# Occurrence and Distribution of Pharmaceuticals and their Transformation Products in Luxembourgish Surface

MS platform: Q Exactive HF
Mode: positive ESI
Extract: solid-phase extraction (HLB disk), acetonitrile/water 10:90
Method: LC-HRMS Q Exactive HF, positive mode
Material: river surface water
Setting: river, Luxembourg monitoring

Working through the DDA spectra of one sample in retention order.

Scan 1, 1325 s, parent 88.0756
88.076 (100, C4H10NO+ (precursor)), 70.065 (20, C4H8N+), 60.081 (2, C3H10N+), 71.060 (1), 58.065 (1)
ID: Likely formula C4H9NO ([M+H]+, ion C4H10NO+).
Ranked candidates for C4H9NO [M+H]+: Morpholine, C1COCCN1: 0.32 | 2-(1-Aziridinyl)ethanol, OCCN1CC1: 0.09 | Dimethylacetamide, CC(=O)N(C)C: 0.04 | something else: 0.55

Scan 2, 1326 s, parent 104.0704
56.050 (100, C3H6N+), 60.081 (84, C3H10N+), 104.070 (30, C4H10NO2+ (precursor)), 58.065 (19, C3H8N+), 72.044 (16, C3H6NO+), 74.060 (8, C3H8NO+), 86.060 (6, C4H8NO+), 56.995 (5), 62.998 (5), 92.023 (5), 57.034 (5, C3H5O+)
ID: Composition C4H10NO2+; not identified further.

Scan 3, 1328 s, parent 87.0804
55.054 (100, C4H7+), 87.080 (67, C5H11O+ (precursor)), 69.070 (8, C5H9+), 53.039 (4, C4H5+), 59.049 (4)
ID: Likely formula C5H10O ([M+H]+, ion C5H11O+). Likely class: Organooxygen compounds.
Ranked candidates for C5H10O [M+H]+: Pentanal, CCCCC=O: 0.06 | 2-Pentanone, CCCC(C)=O: 0.05 | Isovaleraldehyde, CC(C)CC=O: 0.05 | something else: 0.84

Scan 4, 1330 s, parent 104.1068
104.107 (100, C5H14NO+ (precursor)), 56.050 (18, C3H6N+), 60.081 (11, C3H10N+ protonated trimethylamine), 58.065 (4, C3H8N+ dimethyliminium), 86.060 (2), 72.044 (2), 74.060 (1, C3H8NO+), 57.034 (1, C3H5O+), 87.068 (1), 71.991 (1), 62.060 (1, C2H8NO+), 94.903 (1)
ID: Best structure, with high confidence: Choline, C[N+](C)(C)CCO (C5H14NO, [M]+). Likely class: Organonitrogen compounds.
Ranked candidates for C5H14NO [M]+: Choline, C[N+](C)(C)CCO: 0.96 | something else: 0.04

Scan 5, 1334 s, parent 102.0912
102.091 (100, C5H12NO+ (precursor)), 74.096 (52, C4H12N+), 58.065 (22, C3H8N+), 74.060 (12, C3H8NO+), 72.081 (6, C4H10N+)
ID: Composition C5H12NO+; not identified further.

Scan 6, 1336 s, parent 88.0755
88.076 (100, C4H10NO+ (precursor)), 70.065 (21, C4H8N+), 60.081 (2, C3H10N+), 71.060 (1), 58.065 (1)
ID: Likely formula C4H9NO ([M+H]+, ion C4H10NO+).
Ranked candidates for C4H9NO [M+H]+: Morpholine, C1COCCN1: 0.32 | 2-(1-Aziridinyl)ethanol, OCCN1CC1: 0.09 | Dimethylacetamide, CC(=O)N(C)C: 0.04 | something else: 0.55

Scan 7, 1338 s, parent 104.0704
56.050 (100, C3H6N+), 60.081 (61, C3H10N+), 104.070 (37, C4H10NO2+ (precursor)), 58.065 (22, C3H8N+), 72.044 (9, C3H6NO+), 86.060 (7, C4H8NO+), 74.060 (7, C3H8NO+), 57.034 (5, C3H5O+)
ID: Composition C4H10NO2+; not identified further.

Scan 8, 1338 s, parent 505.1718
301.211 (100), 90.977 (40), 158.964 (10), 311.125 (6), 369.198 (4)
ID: No confident match or formula.

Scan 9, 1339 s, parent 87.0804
55.054 (100, C4H7+), 87.080 (68, C5H11O+ (precursor)), 69.070 (8, C5H9+), 53.039 (4, C4H5+), 59.049 (4), 57.070 (3)
ID: Likely formula C5H10O ([M+H]+, ion C5H11O+). Likely class: Organooxygen compounds.
Ranked candidates for C5H10O [M+H]+: Pentanal, CCCCC=O: 0.06 | 2-Pentanone, CCCC(C)=O: 0.05 | Isovaleraldehyde, CC(C)CC=O: 0.05 | something else: 0.84

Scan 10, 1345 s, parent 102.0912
102.091 (100, C5H12NO+ (precursor)), 74.096 (53, C4H12N+), 58.065 (21, C3H8N+), 74.060 (10, C3H8NO+), 72.081 (8, C4H10N+)
ID: Composition C5H12NO+; not identified further.

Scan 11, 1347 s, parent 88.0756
88.076 (100, C4H10NO+ (precursor)), 70.065 (22, C4H8N+), 60.081 (2, C3H10N+), 71.060 (1), 58.065 (1)
ID: Likely formula C4H9NO ([M+H]+, ion C4H10NO+).
Ranked candidates for C4H9NO [M+H]+: Morpholine, C1COCCN1: 0.32 | 2-(1-Aziridinyl)ethanol, OCCN1CC1: 0.09 | Dimethylacetamide, CC(=O)N(C)C: 0.04 | something else: 0.55

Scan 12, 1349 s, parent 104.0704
56.050 (100, C3H6N+), 60.081 (80, C3H10N+), 104.071 (30, C4H10NO2+ (precursor)), 58.065 (23, C3H8N+), 86.060 (9, C4H8NO+), 57.034 (8, C3H5O+), 72.044 (7, C3H6NO+), 74.060 (5, C3H8NO+)
ID: Composition C4H10NO2+; not identified further.

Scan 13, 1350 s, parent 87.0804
55.054 (100, C4H7+), 87.080 (62, C5H11O+ (precursor)), 69.070 (8, C5H9+), 59.049 (4, C3H7O+), 53.039 (4)
ID: Likely formula C5H10O ([M+H]+, ion C5H11O+). Likely class: Organooxygen compounds.
Ranked candidates for C5H10O [M+H]+: Pentanal, CCCCC=O: 0.06 | 2-Pentanone, CCCC(C)=O: 0.05 | Isovaleraldehyde, CC(C)CC=O: 0.05 | something else: 0.84

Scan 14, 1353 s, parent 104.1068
104.107 (100, C5H14NO+ (precursor)), 56.050 (15, C3H6N+), 60.081 (11, C3H10N+ protonated trimethylamine), 58.065 (3, C3H8N+ dimethyliminium), 86.060 (1), 74.060 (1, C3H8NO+), 57.034 (1, C3H5O+), 72.044 (1), 87.068 (1), 86.096 (1, C5H12N+), 97.971 (1)
ID: Best structure, with high confidence: Choline, C[N+](C)(C)CCO (C5H14NO, [M]+). Likely class: Organonitrogen compounds.
Ranked candidates for C5H14NO [M]+: Choline, C[N+](C)(C)CCO: 0.96 | something else: 0.04

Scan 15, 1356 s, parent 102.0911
102.091 (100, C5H12NO+ (precursor)), 74.096 (58, C4H12N+), 58.065 (22, C3H8N+), 74.060 (12, C3H8NO+), 72.081 (9, C4H10N+)
ID: Composition C5H12NO+; not identified further.

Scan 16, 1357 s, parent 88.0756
88.076 (100, C4H10NO+ (precursor)), 70.065 (21, C4H8N+), 60.081 (2, C3H10N+), 71.060 (1), 58.065 (1)
ID: Likely formula C4H9NO ([M+H]+, ion C4H10NO+).
Ranked candidates for C4H9NO [M+H]+: Morpholine, C1COCCN1: 0.32 | 2-(1-Aziridinyl)ethanol, OCCN1CC1: 0.09 | Dimethylacetamide, CC(=O)N(C)C: 0.04 | something else: 0.55

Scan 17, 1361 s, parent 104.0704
60.081 (100, C3H10N+), 56.050 (99, C3H6N+), 104.071 (30, C4H10NO2+ (precursor)), 58.065 (12, C3H8N+), 86.060 (11, C4H8NO+), 72.044 (9, C3H6NO+), 74.060 (6, C3H8NO+), 86.096 (6), 87.068 (5)
ID: Composition C4H10NO2+; not identified further.

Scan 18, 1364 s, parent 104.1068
104.107 (100, C5H14NO+ (precursor)), 56.050 (16, C3H6N+), 60.081 (12, C3H10N+ protonated trimethylamine), 58.065 (3, C3H8N+ dimethyliminium), 86.060 (2), 57.034 (1, C3H5O+), 74.060 (1, C3H8NO+), 72.044 (1), 64.097 (1)
ID: Best structure, with high confidence: Choline, C[N+](C)(C)CCO (C5H14NO, [M]+). Likely class: Organonitrogen compounds.
Ranked candidates for C5H14NO [M]+: Choline, C[N+](C)(C)CCO: 0.96 | something else: 0.04

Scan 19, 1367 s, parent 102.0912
102.091 (100, C5H12NO+ (precursor)), 74.096 (52, C4H12N+), 58.065 (22, C3H8N+), 74.060 (11, C3H8NO+), 72.081 (9, C4H10N+)
ID: Composition C5H12NO+; not identified further.

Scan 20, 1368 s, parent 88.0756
88.076 (100, C4H10NO+ (precursor)), 70.065 (21, C4H8N+), 60.081 (2, C3H10N+), 71.060 (1), 58.065 (1)
ID: Likely formula C4H9NO ([M+H]+, ion C4H10NO+).
Ranked candidates for C4H9NO [M+H]+: Morpholine, C1COCCN1: 0.32 | 2-(1-Aziridinyl)ethanol, OCCN1CC1: 0.09 | Dimethylacetamide, CC(=O)N(C)C: 0.04 | something else: 0.55

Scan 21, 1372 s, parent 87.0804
55.054 (100, C4H7+), 87.080 (61, C5H11O+ (precursor)), 69.070 (6, C5H9+), 59.049 (4, C3H7O+)
ID: Likely formula C5H10O ([M+H]+, ion C5H11O+). Likely class: Organooxygen compounds.
Ranked candidates for C5H10O [M+H]+: Pentanal, CCCCC=O: 0.06 | 2-Pentanone, CCCC(C)=O: 0.05 | Isovaleraldehyde, CC(C)CC=O: 0.05 | something else: 0.84

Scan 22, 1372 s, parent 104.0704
56.050 (100, C3H6N+), 60.081 (96, C3H10N+), 104.070 (34, C4H10NO2+ (precursor)), 58.065 (14, C3H8N+), 72.044 (10, C3H6NO+), 86.060 (9, C4H8NO+), 74.060 (8, C3H8NO+), 57.033 (6, C3H5O+), 61.961 (5)
ID: Composition C4H10NO2+; not identified further.

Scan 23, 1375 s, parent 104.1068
104.107 (100, C5H14NO+ (precursor)), 56.050 (12, C3H6N+), 60.081 (11, C3H10N+ protonated trimethylamine), 58.065 (3, C3H8N+ dimethyliminium), 72.044 (1), 74.060 (1, C3H8NO+), 86.060 (1), 59.073 (1), 99.877 (1)
ID: Best structure, with high confidence: Choline, C[N+](C)(C)CCO (C5H14NO, [M]+). Likely class: Organonitrogen compounds.
Ranked candidates for C5H14NO [M]+: Choline, C[N+](C)(C)CCO: 0.96 | something else: 0.04

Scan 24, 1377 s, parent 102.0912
102.091 (100, C5H12NO+ (precursor)), 74.096 (57, C4H12N+), 58.065 (23, C3H8N+), 74.060 (12, C3H8NO+), 72.081 (8, C4H10N+)
ID: Composition C5H12NO+; not identified further.

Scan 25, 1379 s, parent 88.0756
88.076 (100, C4H10NO+ (precursor)), 70.065 (21, C4H8N+), 60.081 (2, C3H10N+), 71.060 (1), 58.065 (1)
ID: Likely formula C4H9NO ([M+H]+, ion C4H10NO+).
Ranked candidates for C4H9NO [M+H]+: Morpholine, C1COCCN1: 0.32 | 2-(1-Aziridinyl)ethanol, OCCN1CC1: 0.09 | Dimethylacetamide, CC(=O)N(C)C: 0.04 | something else: 0.55

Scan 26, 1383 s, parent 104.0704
60.081 (100, C3H10N+), 56.050 (86, C3H6N+), 104.070 (30, C4H10NO2+ (precursor)), 58.065 (21, C3H8N+), 74.060 (9, C3H8NO+), 86.060 (9, C4H8NO+), 57.033 (6, C3H5O+), 72.044 (6, C3H6NO+)
ID: Composition C4H10NO2+; not identified further.

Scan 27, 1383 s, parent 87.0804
55.054 (100, C4H7+), 87.080 (60, C5H11O+ (precursor)), 69.070 (7, C5H9+), 59.049 (4), 57.070 (3), 70.065 (3)
ID: Likely formula C5H10O ([M+H]+, ion C5H11O+). Likely class: Organooxygen compounds.
Ranked candidates for C5H10O [M+H]+: Pentanal, CCCCC=O: 0.06 | 2-Pentanone, CCCC(C)=O: 0.05 | Isovaleraldehyde, CC(C)CC=O: 0.05 | something else: 0.84

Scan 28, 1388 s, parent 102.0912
102.091 (100, C5H12NO+ (precursor)), 74.096 (52, C4H12N+), 58.065 (24, C3H8N+), 74.060 (12, C3H8NO+), 72.081 (8, C4H10N+)
ID: Composition C5H12NO+; not identified further.

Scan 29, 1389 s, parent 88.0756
88.076 (100, C4H10NO+ (precursor)), 70.065 (22, C4H8N+), 60.081 (2, C3H10N+), 71.060 (1), 58.065 (1)
ID: Likely formula C4H9NO ([M+H]+, ion C4H10NO+).
Ranked candidates for C4H9NO [M+H]+: Morpholine, C1COCCN1: 0.32 | 2-(1-Aziridinyl)ethanol, OCCN1CC1: 0.09 | Dimethylacetamide, CC(=O)N(C)C: 0.04 | something else: 0.55
